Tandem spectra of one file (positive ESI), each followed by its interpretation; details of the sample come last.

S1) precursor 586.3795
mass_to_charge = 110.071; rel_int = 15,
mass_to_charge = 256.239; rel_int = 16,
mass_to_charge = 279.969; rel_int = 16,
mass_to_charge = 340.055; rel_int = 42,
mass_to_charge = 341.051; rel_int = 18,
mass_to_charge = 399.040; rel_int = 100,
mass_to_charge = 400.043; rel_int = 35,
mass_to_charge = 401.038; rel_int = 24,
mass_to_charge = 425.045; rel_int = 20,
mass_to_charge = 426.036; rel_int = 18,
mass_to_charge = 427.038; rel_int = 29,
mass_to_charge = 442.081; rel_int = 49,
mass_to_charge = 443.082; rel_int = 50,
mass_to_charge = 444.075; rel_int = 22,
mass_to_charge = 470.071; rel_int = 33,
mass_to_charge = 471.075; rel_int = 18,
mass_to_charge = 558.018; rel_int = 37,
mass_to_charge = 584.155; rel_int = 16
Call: No annotation. It comes off at 321 s.

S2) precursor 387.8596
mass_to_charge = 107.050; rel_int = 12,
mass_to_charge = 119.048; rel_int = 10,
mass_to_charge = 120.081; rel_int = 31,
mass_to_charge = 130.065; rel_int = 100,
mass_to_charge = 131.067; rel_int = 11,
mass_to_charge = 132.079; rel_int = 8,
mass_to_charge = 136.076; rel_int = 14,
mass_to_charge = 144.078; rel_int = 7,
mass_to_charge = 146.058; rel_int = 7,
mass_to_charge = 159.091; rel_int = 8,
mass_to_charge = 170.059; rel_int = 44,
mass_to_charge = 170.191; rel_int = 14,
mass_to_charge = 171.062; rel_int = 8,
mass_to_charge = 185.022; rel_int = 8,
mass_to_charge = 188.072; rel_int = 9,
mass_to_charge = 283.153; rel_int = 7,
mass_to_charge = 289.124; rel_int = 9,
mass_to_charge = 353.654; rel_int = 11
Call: Unknown. It comes off at 338 s.

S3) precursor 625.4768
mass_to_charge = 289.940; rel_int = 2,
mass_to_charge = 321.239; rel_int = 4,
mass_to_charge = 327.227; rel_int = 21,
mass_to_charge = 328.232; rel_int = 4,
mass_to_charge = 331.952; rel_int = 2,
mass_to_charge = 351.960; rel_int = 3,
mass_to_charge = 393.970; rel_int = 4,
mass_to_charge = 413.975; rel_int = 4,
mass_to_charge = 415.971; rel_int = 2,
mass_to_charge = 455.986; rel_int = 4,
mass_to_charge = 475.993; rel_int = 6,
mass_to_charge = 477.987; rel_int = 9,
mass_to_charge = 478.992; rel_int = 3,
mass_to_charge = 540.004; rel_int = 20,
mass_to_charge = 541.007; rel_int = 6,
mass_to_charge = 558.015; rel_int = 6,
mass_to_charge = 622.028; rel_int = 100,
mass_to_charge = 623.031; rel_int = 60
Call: No annotation. It comes off at 451 s.

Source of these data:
Source given for the study: environmental samples
Mass spectrometer: maXis
Preparation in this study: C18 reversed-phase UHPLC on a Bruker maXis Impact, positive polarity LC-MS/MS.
Setting: cave
Material: bacterial isolate
Data set: Cave Bacteria Metabolic Profiling
